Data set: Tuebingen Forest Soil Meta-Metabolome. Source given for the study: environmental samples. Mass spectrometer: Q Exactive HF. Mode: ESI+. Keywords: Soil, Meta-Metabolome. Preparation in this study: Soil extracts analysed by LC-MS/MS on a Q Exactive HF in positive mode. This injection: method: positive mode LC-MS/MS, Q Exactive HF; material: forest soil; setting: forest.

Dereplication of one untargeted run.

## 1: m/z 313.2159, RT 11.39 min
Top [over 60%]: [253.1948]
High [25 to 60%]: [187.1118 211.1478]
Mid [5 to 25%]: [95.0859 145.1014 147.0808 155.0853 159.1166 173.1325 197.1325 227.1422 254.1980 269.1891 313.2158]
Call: Peaks explained: 253.1948 C19H25+, 211.1478 C16H19+, 187.1118 C13H15O+, 155.0853 C12H11+. Ion formula C21H29O2+; adduct and structure open. Confidence 1.00.
Ranked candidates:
  15% COC(=O)C1(C)CCCC2(C)c3ccc(C(C)C)cc3C(O)CC12 as [M+H-H2O]+
  4% COC1CC2C(C)(C(=O)O)CCCC2(C)c2ccc(C(C)C)cc21 as [M+H-H2O]+
  4% COC(=O)C12CCCC(C)(C)C1C=Cc1cc(C(C)C)ccc12 as [M+H]+
  77% not listed

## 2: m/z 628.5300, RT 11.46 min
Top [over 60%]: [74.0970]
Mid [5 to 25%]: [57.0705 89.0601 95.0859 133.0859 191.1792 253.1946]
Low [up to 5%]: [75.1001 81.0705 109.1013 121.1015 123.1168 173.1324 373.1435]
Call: Assigned ions: 253.1946 C19H25+, 191.1792 C14H23+, 95.0859 C7H11+, 57.0705 C4H9+. Ion formula C40H70NO4+; adduct and structure open. Confidence 1.00.

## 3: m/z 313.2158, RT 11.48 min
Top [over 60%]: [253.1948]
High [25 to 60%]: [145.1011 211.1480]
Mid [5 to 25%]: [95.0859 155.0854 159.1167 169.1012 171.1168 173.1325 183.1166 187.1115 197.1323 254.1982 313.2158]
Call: Fragments: 253.1948 C19H25+, 211.1480 C16H19+, 197.1323 C15H17+, 187.1115 C13H15O+, 155.0854 C12H11+, 95.0859 C7H11+. Ion formula C21H29O2+; adduct and structure open. Confidence 1.00.

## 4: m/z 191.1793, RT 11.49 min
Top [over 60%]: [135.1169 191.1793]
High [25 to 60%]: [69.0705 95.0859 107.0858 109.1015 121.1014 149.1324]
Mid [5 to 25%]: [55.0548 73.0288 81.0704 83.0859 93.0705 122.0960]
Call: Main product ions: 109.1015 C8H13+, 95.0859 C7H11+. Ion formula C14H23+; adduct and structure open. Confidence 1.00.

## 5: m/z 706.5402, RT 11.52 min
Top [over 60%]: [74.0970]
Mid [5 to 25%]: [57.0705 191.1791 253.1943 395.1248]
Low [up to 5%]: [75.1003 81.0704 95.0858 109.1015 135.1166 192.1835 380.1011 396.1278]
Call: Unassigned.

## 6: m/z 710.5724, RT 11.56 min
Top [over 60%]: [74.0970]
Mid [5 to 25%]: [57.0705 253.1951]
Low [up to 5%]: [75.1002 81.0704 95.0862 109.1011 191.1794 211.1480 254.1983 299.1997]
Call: Unknown.

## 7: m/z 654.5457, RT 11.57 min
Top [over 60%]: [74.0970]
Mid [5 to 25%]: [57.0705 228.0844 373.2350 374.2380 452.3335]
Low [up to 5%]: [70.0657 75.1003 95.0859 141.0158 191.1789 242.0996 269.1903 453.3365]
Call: Not annotated.

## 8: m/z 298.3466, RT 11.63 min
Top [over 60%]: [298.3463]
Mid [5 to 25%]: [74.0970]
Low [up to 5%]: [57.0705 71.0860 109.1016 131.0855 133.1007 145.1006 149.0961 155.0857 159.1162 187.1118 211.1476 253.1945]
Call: Fragment formulas: 74.0970 C4H12N+, 71.0860 C5H11+, 57.0705 C4H9+. Ion formula C20H44N+; adduct and structure open. Class: Organonitrogen compounds. Confidence 0.96.

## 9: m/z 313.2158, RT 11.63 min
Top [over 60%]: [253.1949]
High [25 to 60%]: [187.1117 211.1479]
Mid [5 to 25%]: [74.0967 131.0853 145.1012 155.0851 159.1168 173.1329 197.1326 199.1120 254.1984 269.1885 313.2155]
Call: Assigned ions: 253.1949 C19H25+, 211.1479 C16H19+, 187.1117 C13H15O+. Ion formula C21H29O2+; adduct and structure open. Confidence 1.00.
Ranked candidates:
  15% COC(=O)C1(C)CCCC2(C)c3ccc(C(C)C)cc3C(O)CC12 as [M+H-H2O]+
  4% COC1CC2C(C)(C(=O)O)CCCC2(C)c2ccc(C(C)C)cc21 as [M+H-H2O]+
  4% COC(=O)C12CCCC(C)(C)C1C=Cc1cc(C(C)C)ccc12 as [M+H]+
  77% not listed

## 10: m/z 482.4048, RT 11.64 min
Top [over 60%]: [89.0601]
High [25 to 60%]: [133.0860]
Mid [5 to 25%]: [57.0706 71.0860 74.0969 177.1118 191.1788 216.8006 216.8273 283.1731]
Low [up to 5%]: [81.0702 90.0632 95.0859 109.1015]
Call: Fragments: 191.1788 C14H23+, 109.1015 C8H13+, 95.0859 C7H11+, 81.0702 C6H9+, 71.0860 C5H11+, 57.0706 C4H9+. Ion formula C25H56NO7+; adduct and structure open. Class: Organooxygen compounds. Confidence 0.95.

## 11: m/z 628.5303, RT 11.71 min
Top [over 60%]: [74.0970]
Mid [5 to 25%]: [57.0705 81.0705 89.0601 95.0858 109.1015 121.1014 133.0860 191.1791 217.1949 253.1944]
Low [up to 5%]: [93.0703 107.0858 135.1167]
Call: Fragments: 217.1949 C16H25+, 191.1791 C14H23+, 57.0705 C4H9+. Ion formula C40H70NO4+; adduct and structure open. Confidence 1.00.

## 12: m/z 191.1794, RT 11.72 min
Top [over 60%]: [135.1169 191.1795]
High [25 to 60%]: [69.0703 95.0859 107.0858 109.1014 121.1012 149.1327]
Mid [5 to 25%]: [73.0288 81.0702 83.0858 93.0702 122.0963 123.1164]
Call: Main product ions: 109.1014 C8H13+, 107.0858 C8H11+, 95.0859 C7H11+. Ion formula C14H23+; adduct and structure open. May be an in-source fragment. Confidence 1.00.

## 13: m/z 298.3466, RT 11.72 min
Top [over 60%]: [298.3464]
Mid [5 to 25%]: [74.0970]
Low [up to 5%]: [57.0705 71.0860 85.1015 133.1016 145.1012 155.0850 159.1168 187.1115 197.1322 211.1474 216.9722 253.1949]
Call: Peaks explained: 85.1015 C6H13+, 74.0970 C4H12N+, 71.0860 C5H11+, 57.0705 C4H9+. Ion formula C20H44N+; adduct and structure open. Class: Organonitrogen compounds. Confidence 0.96.

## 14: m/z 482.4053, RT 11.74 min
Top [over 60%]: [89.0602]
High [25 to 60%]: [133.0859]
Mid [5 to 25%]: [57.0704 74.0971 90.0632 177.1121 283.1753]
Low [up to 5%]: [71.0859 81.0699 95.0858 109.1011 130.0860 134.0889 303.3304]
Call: Main product ions: 283.1753 C12H27O7+, 71.0859 C5H11+, 57.0704 C4H9+. Likely formula C25H52O7 ([M+NH4]+, ion C25H56NO7+). Class: Organooxygen compounds. Confidence 0.92.
Ranked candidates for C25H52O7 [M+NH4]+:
  21% CCCCCCCCCCCCCOCCOCCOCCOCCOCCOCCO
  12% CCCCCCCCCCCC(C)OCCOCCOCCOCCOCCOCCO (in silico)
  3% CC(C)CCCCCCCCCCOCCOCCOCCOCCOCCOCCO
  64% not listed

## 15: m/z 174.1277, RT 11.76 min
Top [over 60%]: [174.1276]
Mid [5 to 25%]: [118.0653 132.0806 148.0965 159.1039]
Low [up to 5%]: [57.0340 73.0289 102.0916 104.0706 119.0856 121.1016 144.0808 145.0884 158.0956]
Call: Fragment formulas: 144.0808 C10H10N+, 132.0806 C9H10N+, 119.0856 C9H11+, 118.0653 C8H8N+. Likely formula C12H15N ([M+H]+, ion C12H16N+). Confidence 0.94.
Ranked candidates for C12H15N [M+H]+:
  34% 2,2,4-Trimethyl-1,2-dihydroquinoline, CC1=CC(C)(C)Nc2ccccc21
  3% CC1Cc2cccc3c2N1C(C)C3
  63% not listed

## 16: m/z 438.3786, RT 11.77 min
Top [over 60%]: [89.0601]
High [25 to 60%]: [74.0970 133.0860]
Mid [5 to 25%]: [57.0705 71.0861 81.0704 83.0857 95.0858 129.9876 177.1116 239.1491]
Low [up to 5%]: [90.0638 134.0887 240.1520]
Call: Main product ions: 239.1491 C10H23O6+, 95.0858 C7H11+, 81.0704 C6H9+, 57.0705 C4H9+. Ion formula C23H52NO6+; adduct and structure open. Confidence 0.97.

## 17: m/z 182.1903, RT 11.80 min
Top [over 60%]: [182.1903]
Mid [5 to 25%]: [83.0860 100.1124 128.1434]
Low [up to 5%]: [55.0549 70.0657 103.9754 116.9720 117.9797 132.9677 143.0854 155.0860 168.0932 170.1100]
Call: Fragments: 128.1434 C8H18N+, 100.1124 C6H14N+, 83.0860 C6H11+, 70.0657 C4H8N+, 55.0549 C4H7+. Ion formula C12H24N+; adduct and structure open. Confidence 1.00.

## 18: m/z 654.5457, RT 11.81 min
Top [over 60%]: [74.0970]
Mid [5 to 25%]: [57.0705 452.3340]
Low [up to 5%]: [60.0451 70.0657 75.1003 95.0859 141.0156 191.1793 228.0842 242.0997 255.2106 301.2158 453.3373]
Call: Unknown.

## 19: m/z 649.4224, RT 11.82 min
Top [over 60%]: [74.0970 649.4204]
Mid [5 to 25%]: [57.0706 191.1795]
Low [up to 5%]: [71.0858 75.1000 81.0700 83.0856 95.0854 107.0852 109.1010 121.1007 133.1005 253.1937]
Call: Unassigned.

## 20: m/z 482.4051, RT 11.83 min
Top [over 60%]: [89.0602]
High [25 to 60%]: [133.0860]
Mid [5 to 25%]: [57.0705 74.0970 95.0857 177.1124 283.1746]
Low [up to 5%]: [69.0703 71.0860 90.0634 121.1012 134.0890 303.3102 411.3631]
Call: Main product ions: 95.0857 C7H11+, 71.0860 C5H11+, 57.0705 C4H9+. Ion formula C25H56NO7+; adduct and structure open. Class: Organooxygen compounds. Confidence 0.95.

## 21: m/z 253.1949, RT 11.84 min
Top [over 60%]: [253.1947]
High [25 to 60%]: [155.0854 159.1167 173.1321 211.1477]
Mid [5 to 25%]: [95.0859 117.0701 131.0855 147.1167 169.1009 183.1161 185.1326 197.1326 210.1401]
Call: Peaks explained: 211.1477 C16H19+, 197.1326 C15H17+, 185.1326 C14H17+, 169.1009 C13H13+, 155.0854 C12H11+, 95.0859 C7H11+. Ion formula C19H25+; adduct and structure open. Confidence 1.00.

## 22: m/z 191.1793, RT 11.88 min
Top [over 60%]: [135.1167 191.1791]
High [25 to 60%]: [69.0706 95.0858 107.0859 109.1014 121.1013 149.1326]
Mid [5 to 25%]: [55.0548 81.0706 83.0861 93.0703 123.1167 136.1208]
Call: Main product ions: 109.1014 C8H13+, 95.0858 C7H11+. Ion formula C14H23+; adduct and structure open. May be an in-source fragment. Confidence 1.00.

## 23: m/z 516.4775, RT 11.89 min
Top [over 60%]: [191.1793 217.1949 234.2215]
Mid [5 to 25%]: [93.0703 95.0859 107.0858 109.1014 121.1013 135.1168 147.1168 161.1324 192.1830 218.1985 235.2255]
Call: Fragments: 217.1949 C16H25+, 191.1793 C14H23+. Best ion formula, uncertain: C34H62NO2+. Confidence 0.71.

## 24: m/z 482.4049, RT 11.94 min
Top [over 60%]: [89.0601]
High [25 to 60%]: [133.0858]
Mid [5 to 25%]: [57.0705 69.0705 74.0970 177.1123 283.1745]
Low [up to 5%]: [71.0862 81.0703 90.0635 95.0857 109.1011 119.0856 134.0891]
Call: Peaks explained: 69.0705 C5H9+, 57.0705 C4H9+. Ion formula C25H56NO7+; adduct and structure open. Class: Organooxygen compounds. Confidence 0.95.

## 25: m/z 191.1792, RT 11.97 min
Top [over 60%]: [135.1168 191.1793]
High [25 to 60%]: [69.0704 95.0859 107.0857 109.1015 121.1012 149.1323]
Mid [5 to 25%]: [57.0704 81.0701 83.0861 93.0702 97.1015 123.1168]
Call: Fragments: 109.1015 C8H13+, 95.0859 C7H11+. Ion formula C14H23+; adduct and structure open. Confidence 1.00.

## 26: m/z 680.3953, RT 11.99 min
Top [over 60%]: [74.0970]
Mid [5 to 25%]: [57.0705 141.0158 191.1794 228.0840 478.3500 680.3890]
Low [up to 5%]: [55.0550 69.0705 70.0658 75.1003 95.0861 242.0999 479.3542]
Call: Not annotated.

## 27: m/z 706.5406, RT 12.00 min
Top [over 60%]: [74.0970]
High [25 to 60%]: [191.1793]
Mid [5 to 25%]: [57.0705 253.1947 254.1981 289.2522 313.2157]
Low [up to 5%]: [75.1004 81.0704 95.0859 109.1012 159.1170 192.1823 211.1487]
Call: Unknown.

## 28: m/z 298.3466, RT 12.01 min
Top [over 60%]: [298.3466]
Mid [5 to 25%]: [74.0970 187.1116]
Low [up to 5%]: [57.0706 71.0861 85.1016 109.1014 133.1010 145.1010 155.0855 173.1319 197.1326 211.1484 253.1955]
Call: Fragment formulas: 74.0970 C4H12N+, 57.0706 C4H9+. Ion formula C20H44N+; adduct and structure open. Class: Organonitrogen compounds. Confidence 0.96.

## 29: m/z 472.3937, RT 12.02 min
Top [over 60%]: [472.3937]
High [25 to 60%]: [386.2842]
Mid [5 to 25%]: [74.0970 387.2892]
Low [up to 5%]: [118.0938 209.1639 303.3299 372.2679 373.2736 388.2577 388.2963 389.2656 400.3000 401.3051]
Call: No annotation.

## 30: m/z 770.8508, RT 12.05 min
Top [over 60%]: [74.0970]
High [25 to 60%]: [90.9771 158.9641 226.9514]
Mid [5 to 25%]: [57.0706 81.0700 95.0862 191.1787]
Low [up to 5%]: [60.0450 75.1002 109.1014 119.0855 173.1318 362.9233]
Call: No confident match or formula.
